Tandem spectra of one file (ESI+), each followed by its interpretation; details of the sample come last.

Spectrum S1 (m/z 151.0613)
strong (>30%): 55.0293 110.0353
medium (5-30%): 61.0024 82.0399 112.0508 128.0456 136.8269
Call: Composition C6H7N4O+; not identified further. Class: Imidazopyrimidines. RT = 298 s Collision energy 53.
Fragment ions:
- 55.0293 = C2H3N2+ loss of C4H4N2O
- 82.0399 = C3H4N3+ loss of C3H3NO
- 110.0353 = C4H4N3O+ loss of C2H3N
- 112.0508 = C4H6N3O+ loss of C2HN

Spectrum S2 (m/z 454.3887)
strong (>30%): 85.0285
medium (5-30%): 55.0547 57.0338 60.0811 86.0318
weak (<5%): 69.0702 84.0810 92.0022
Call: Composition C27H52NO4+; not identified further. Class: Fatty Acyls. RT = 305 s Collision energy 53.
Fragment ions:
- 55.0547 = C4H7+
- 57.0338 = C3H5O+
- 60.0811 = C3H10N+
- 84.0810 = C5H10N+
- 85.0285 = C4H5O2+

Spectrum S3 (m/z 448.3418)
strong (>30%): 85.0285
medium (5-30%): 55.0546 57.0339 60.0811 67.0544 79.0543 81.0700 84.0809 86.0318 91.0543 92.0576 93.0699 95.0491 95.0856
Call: Level 3: C27H45NO4 | [M+H]+ | CAR 20:4 or isomer. RT = 304 s Collision energy 53.
Fragment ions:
- 55.0546 = C4H7+
- 57.0339 = C3H5O+
- 60.0811 = C3H10N+
- 67.0544 = C5H7+
- 79.0543 = C6H7+
- 81.0700 = C6H9+
- 84.0809 = C5H10N+
- 85.0285 = C4H5O2+
- 91.0543 = C7H7+
- 93.0699 = C7H9+
- 95.0856 = C7H11+

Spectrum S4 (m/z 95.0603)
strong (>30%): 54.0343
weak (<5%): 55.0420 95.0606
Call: Composition C5H7N2+; not identified further. RT = 278 s Collision energy 53.
Fragment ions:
- 54.0343 = C3H4N+ loss of C2H3N
- 95.0606 = C5H7N2+ precursor

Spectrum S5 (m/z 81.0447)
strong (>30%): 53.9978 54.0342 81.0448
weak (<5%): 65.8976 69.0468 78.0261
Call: Composition C4H5N2+; not identified further. RT = 320 s Collision energy 53.
Fragment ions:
- 54.0342 = C3H4N+ loss of HCN
- 81.0448 = C4H5N2+ precursor
Ranked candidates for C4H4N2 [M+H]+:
- Pyrimidine, c1cncnc1, p=0.07
- Pyrazine, c1cnccn1, p=0.07
- Pyridazine, c1ccnnc1, p=0.03
- none of these, p=0.83

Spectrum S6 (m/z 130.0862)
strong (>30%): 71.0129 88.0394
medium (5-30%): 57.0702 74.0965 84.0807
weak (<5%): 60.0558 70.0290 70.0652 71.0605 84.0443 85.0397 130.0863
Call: Likely formula C6H11NO2 ([M+H]+, ion C6H12NO2+). RT = 305 s Collision energy 53.
Fragment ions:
- 57.0702 = C4H9+ loss of C2H3NO2
- 70.0652 = C4H8N+ loss of C2H4O2
- 71.0129 = C3H3O2+ loss of C3H9N
- 74.0965 = C4H12N+ loss of C2O2
- 84.0807 = C5H10N+ loss of CH2O2
- 88.0394 = C3H6NO2+ loss of C3H6
- 130.0863 = C6H12NO2+ precursor
Ranked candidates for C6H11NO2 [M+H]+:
- CC(C)NC(=O)C=CO (in silico), p=0.09
- 3-propoxyprop-2-enamide, CCCOC=CC(N)=O, p=0.03
- 3-hydroxy-N-propylprop-2-enamide, CCCNC(=O)C=CO, p=0.03
- none of these, p=0.85

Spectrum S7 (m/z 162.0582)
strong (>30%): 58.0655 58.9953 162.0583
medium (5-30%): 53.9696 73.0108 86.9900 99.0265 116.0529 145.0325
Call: Composition C6H12NO2S+; not identified further. RT = 289 s Collision energy 53.
Fragment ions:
- 58.0655 = C3H8N+ loss of C3H4O2S
- 58.9953 = C2H3S+ loss of C4H9NO2
- 73.0108 = C3H5S+ loss of C3H7NO2
- 86.9900 = C3H3OS+ loss of C3H9NO
- 99.0265 = C5H7S+ loss of CH5NO2
- 116.0529 = C5H10NS+ loss of CH2O2
- 145.0325 = C6H9O2S+ loss of NH3
- 162.0583 = C6H12NO2S+ precursor

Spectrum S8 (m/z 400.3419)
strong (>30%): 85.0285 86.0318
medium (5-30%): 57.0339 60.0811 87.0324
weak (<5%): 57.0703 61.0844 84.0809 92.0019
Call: Composition C23H46NO4+; not identified further. RT = 315 s Collision energy 53.
Fragment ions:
- 57.0339 = C3H5O+
- 60.0811 = C3H10N+
- 85.0285 = C4H5O2+

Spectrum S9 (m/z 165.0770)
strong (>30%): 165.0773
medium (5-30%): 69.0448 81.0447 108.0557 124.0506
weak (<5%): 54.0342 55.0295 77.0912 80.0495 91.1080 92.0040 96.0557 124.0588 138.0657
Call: Composition C7H9N4O+; not identified further. RT = 294 s Collision energy 53.
Fragment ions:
- 54.0342 = C3H4N+ loss of C4H5N3O
- 55.0295 = C2H3N2+ loss of C5H6N2O
- 69.0448 = C3H5N2+ loss of C4H4N2O
- 80.0495 = C5H6N+ loss of C2H3N3O
- 81.0447 = C4H5N2+ loss of C3H4N2O
- 96.0557 = C4H6N3+ loss of C3H3NO
- 108.0557 = C5H6N3+ loss of C2H3NO
- 124.0506 = C5H6N3O+ loss of C2H3N
- 138.0657 = C6H8N3O+ loss of HCN
- 165.0773 = C7H9N4O+ precursor

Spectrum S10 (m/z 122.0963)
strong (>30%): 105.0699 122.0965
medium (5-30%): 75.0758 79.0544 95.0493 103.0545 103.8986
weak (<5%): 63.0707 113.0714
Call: Composition C8H12N+; not identified further. RT = 282 s Collision energy 53.
Fragment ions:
- 79.0544 = C6H7+ loss of C2H5N
- 105.0699 = C8H9+ loss of NH3
- 122.0965 = C8H12N+ precursor

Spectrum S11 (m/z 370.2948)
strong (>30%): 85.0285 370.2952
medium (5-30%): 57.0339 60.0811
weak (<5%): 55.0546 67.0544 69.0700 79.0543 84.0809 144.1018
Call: [M+H]+ of CAR 14:1, C21H39NO4 (rule-based lipid annotation). RT = 314 s Collision energy 53.
Fragment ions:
- 57.0339 = C3H5O+
- 60.0811 = C3H10N+
- 85.0285 = C4H5O2+
- 370.2952 = C21H40NO4+ precursor

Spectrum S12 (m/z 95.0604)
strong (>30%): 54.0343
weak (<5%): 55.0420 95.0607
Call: Composition C5H7N2+; not identified further. RT = 301 s Collision energy 53.
Fragment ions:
- 54.0343 = C3H4N+ loss of C2H3N
- 95.0607 = C5H7N2+ precursor

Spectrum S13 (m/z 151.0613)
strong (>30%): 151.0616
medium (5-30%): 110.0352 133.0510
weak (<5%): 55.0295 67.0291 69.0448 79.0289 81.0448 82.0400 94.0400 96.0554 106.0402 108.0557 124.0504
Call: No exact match. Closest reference: Hypoxanthine, O=c1[nH]cnc2[nH]cnc12 ([M+H]+ 137.0458), shifted by +14.0157 (+CH2). That gives C6H6N4O ([M+H]+). The scaffold is a hypothesis. RT = 278 s Collision energy 53.
Fragment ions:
- 55.0295 = C2H3N2+ loss of C4H4N2O
- 67.0291 = C3H3N2+ loss of C3H4N2O
- 69.0448 = C3H5N2+ loss of C3H2N2O
- 79.0289 = C4H3N2+ loss of C2H4N2O
- 81.0448 = C4H5N2+ loss of C2H2N2O
- 82.0400 = C3H4N3+ loss of C3H3NO
- 94.0400 = C4H4N3+ loss of C2H3NO
- 96.0554 = C4H6N3+ loss of C2HNO
- 106.0402 = C5H4N3+ loss of CH3NO
- 108.0557 = C5H6N3+ loss of HNCO
- 110.0352 = C4H4N3O+ loss of C2H3N
- 124.0504 = C5H6N3O+ loss of HCN
- 133.0510 = C6H5N4+ loss of H2O
- 151.0616 = C6H7N4O+ precursor

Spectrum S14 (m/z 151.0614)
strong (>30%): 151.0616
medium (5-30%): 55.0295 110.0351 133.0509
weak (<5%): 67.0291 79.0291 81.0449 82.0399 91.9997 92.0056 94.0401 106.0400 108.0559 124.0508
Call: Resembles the [M+H]+ spectrum of Hypoxanthine (O=c1[nH]cnc2[nH]cnc12, m/z 137.0458); the precursor differs by +CH2. So [M+H]+ of C6H6N4O. The link is tentative. RT = 324 s Collision energy 53.
Fragment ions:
- 55.0295 = C2H3N2+ loss of C4H4N2O
- 67.0291 = C3H3N2+ loss of C3H4N2O
- 79.0291 = C4H3N2+ loss of C2H4N2O
- 81.0449 = C4H5N2+ loss of C2H2N2O
- 82.0399 = C3H4N3+ loss of C3H3NO
- 94.0401 = C4H4N3+ loss of C2H3NO
- 106.0400 = C5H4N3+ loss of CH3NO
- 108.0559 = C5H6N3+ loss of HNCO
- 110.0351 = C4H4N3O+ loss of C2H3N
- 124.0508 = C5H6N3O+ loss of HCN
- 133.0509 = C6H5N4+ loss of H2O
- 151.0616 = C6H7N4O+ precursor

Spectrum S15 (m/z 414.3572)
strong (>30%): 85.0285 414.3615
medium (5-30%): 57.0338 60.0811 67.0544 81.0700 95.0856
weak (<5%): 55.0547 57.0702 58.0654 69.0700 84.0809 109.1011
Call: Unassigned. RT = 311 s Collision energy 53.

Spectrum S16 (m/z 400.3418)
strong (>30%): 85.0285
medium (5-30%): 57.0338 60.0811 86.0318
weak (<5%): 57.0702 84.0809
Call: Composition C23H46NO4+; not identified further. RT = 311 s Collision energy 53.
Fragment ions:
- 57.0338 = C3H5O+
- 60.0811 = C3H10N+
- 85.0285 = C4H5O2+

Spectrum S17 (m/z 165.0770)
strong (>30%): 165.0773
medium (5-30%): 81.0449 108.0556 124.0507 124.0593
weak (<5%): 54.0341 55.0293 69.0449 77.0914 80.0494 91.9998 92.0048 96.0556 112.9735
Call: Composition C7H9N4O+; not identified further. RT = 272 s Collision energy 53.
Fragment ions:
- 54.0341 = C3H4N+ loss of C4H5N3O
- 55.0293 = C2H3N2+ loss of C5H6N2O
- 69.0449 = C3H5N2+ loss of C4H4N2O
- 80.0494 = C5H6N+ loss of C2H3N3O
- 81.0449 = C4H5N2+ loss of C3H4N2O
- 91.9998 = C4N2O+•
- 96.0556 = C4H6N3+ loss of C3H3NO
- 108.0556 = C5H6N3+ loss of C2H3NO
- 124.0507 = C5H6N3O+ loss of C2H3N
- 165.0773 = C7H9N4O+ precursor

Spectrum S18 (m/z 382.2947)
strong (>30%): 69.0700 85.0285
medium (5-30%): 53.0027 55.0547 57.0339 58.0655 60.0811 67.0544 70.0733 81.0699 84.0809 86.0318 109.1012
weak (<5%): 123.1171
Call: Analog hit: CAR 18:2 | [M+H]+ | delta -42.0470 | -C3H6. That gives C22H39NO4 ([M+H]+). Treat the relationship as a lead only. RT = 317 s Collision energy 53.
Fragment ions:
- 55.0547 = C4H7+
- 57.0339 = C3H5O+
- 60.0811 = C3H10N+
- 67.0544 = C5H7+
- 69.0700 = C5H9+
- 81.0699 = C6H9+
- 85.0285 = C4H5O2+
- 109.1012 = C8H13+
- 123.1171 = C9H15+

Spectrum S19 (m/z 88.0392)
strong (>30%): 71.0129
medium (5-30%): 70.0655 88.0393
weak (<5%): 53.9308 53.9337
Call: Composition C3H6NO2+; not identified further. RT = 282 s Collision energy 53.
Fragment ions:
- 71.0129 = C3H3O2+ loss of NH3
- 88.0393 = C3H6NO2+ precursor

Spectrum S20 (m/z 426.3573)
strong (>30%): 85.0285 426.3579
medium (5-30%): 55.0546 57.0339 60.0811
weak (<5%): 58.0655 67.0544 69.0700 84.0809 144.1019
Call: Composition C25H48NO4+; not identified further. Class: Fatty Acyls. RT = 304 s Collision energy 53.
Fragment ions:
- 55.0546 = C4H7+
- 57.0339 = C3H5O+
- 60.0811 = C3H10N+
- 85.0285 = C4H5O2+
- 426.3579 = C25H48NO4+ precursor

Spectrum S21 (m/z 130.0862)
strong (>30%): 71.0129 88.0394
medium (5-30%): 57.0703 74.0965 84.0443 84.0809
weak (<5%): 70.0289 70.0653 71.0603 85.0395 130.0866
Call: Likely formula C6H11NO2 ([M+H]+, ion C6H12NO2+). RT = 281 s Collision energy 53.
Fragment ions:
- 57.0703 = C4H9+ loss of C2H3NO2
- 71.0129 = C3H3O2+ loss of C3H9N
- 74.0965 = C4H12N+ loss of C2O2
- 84.0443 = C4H6NO+ loss of C2H6O
- 84.0809 = C5H10N+ loss of CH2O2
- 88.0394 = C3H6NO2+ loss of C3H6
- 130.0866 = C6H12NO2+ precursor
Ranked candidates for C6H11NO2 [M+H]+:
- CC(C)NC(=O)C=CO (in silico), p=0.09
- 3-propoxyprop-2-enamide, CCCOC=CC(N)=O, p=0.03
- 3-hydroxy-N-propylprop-2-enamide, CCCNC(=O)C=CO, p=0.03
- none of these, p=0.85

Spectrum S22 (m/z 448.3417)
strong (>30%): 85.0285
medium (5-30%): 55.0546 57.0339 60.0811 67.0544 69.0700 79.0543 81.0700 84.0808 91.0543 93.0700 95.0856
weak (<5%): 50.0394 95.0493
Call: Composition C27H46NO4+; not identified further. RT = 308 s Collision energy 53.
Fragment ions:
- 55.0546 = C4H7+
- 57.0339 = C3H5O+
- 60.0811 = C3H10N+
- 67.0544 = C5H7+
- 69.0700 = C5H9+
- 79.0543 = C6H7+
- 81.0700 = C6H9+
- 84.0808 = C5H10N+
- 85.0285 = C4H5O2+
- 91.0543 = C7H7+
- 93.0700 = C7H9+
- 95.0493 = C6H7O+
- 95.0856 = C7H11+

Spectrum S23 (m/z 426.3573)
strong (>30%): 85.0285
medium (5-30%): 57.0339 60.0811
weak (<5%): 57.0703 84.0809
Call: Composition C25H48NO4+; not identified further. RT = 304 s Collision energy 53.
Fragment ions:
- 57.0339 = C3H5O+
- 60.0811 = C3H10N+
- 85.0285 = C4H5O2+

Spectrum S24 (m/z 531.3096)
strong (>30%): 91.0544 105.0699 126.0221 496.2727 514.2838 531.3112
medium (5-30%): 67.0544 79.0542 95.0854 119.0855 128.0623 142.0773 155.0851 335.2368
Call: Tentative composition C26H47N2O7S+. Another ion of the same compound would help confirm this. RT = 288 s Collision energy 53.
Fragment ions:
- 67.0544 = C5H7+
- 79.0542 = C6H7+
- 91.0544 = C7H7+
- 95.0854 = C7H11+
- 105.0699 = C8H9+
- 119.0855 = C9H11+
- 126.0221 = C2H8NO3S+
- 128.0623 = C10H8+•
- 142.0773 = C11H10+•
- 155.0851 = C12H11+
- 496.2727 = C26H42NO6S+ loss of H2O + NH3
- 514.2838 = C26H44NO7S+ loss of NH3
- 531.3112 = C26H47N2O7S+ precursor

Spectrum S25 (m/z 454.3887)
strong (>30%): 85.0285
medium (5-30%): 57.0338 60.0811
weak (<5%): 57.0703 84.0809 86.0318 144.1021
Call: Composition C27H52NO4+; not identified further. Class: Fatty Acyls. RT = 305 s Collision energy 53.
Fragment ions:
- 57.0338 = C3H5O+
- 60.0811 = C3H10N+
- 84.0809 = C5H10N+
- 85.0285 = C4H5O2+

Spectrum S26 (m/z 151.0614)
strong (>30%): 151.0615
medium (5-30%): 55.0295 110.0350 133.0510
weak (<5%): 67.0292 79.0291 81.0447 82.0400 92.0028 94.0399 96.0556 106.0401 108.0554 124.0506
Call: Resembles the [M+H]+ spectrum of Hypoxanthine (O=c1[nH]cnc2[nH]cnc12, m/z 137.0458); the precursor differs by +CH2. Likely C6H6N4O, observed as [M+H]+. The scaffold is a hypothesis. RT = 301 s Collision energy 53.
Fragment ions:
- 55.0295 = C2H3N2+ loss of C4H4N2O
- 67.0292 = C3H3N2+ loss of C3H4N2O
- 79.0291 = C4H3N2+ loss of C2H4N2O
- 81.0447 = C4H5N2+ loss of C2H2N2O
- 82.0400 = C3H4N3+ loss of C3H3NO
- 94.0399 = C4H4N3+ loss of C2H3NO
- 96.0556 = C4H6N3+ loss of C2HNO
- 106.0401 = C5H4N3+ loss of CH3NO
- 108.0554 = C5H6N3+ loss of HNCO
- 110.0350 = C4H4N3O+ loss of C2H3N
- 124.0506 = C5H6N3O+ loss of HCN
- 133.0510 = C6H5N4+ loss of H2O
- 151.0615 = C6H7N4O+ precursor

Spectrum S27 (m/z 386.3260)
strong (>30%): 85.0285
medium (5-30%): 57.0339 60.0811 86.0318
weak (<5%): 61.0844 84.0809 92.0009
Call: Composition C22H44NO4+; not identified further. RT = 318 s Collision energy 53.
Fragment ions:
- 57.0339 = C3H5O+
- 60.0811 = C3H10N+
- 85.0285 = C4H5O2+

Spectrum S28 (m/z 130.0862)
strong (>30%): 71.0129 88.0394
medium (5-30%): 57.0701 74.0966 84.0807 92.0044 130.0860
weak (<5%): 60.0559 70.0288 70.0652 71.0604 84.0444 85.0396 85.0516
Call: Likely formula C6H11NO2 ([M+H]+, ion C6H12NO2+). RT = 327 s Collision energy 53.
Fragment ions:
- 57.0701 = C4H9+ loss of C2H3NO2
- 70.0652 = C4H8N+ loss of C2H4O2
- 71.0129 = C3H3O2+ loss of C3H9N
- 74.0966 = C4H12N+ loss of C2O2
- 84.0444 = C4H6NO+ loss of C2H6O
- 84.0807 = C5H10N+ loss of CH2O2
- 88.0394 = C3H6NO2+ loss of C3H6
- 130.0860 = C6H12NO2+ precursor
Ranked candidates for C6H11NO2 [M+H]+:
- CC(C)NC(=O)C=CO (in silico), p=0.09
- 3-propoxyprop-2-enamide, CCCOC=CC(N)=O, p=0.03
- 3-hydroxy-N-propylprop-2-enamide, CCCNC(=O)C=CO, p=0.03
- none of these, p=0.85

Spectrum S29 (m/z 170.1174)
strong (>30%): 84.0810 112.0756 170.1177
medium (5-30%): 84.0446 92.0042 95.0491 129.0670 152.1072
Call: Composition C9H16NO2+; not identified further. RT = 298 s Collision energy 53.
Fragment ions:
- 84.0446 = C4H6NO+ loss of C5H10O
- 84.0810 = C5H10N+ loss of C4H6O2
- 95.0491 = C6H7O+ loss of C3H9NO
- 112.0756 = C6H10NO+ loss of C3H6O
- 152.1072 = C9H14NO+ loss of H2O
- 170.1177 = C9H16NO2+ precursor

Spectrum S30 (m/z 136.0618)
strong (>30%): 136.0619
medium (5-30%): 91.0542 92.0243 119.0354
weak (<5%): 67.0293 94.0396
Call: Composition C5H6N5+; not identified further. RT = 298 s Collision energy 53.
Fragment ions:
- 67.0293 = C3H3N2+ loss of C2H3N3
- 92.0243 = C4H2N3+ loss of CH4N2
- 94.0396 = C4H4N3+ loss of CH2N2
- 119.0354 = C5H3N4+ loss of NH3
- 136.0619 = C5H6N5+ precursor

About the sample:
MS platform: Thermo Q Exactive Orbitrap
Run type: pooled QC
Sample metadata: material: Duodenum; chromatography: HILIC; Merck SeQuant ZIC-HILIC (150 x 2.1 mm, 5 µm); treatment group: Quality Control; sample source: Quality Control
Study: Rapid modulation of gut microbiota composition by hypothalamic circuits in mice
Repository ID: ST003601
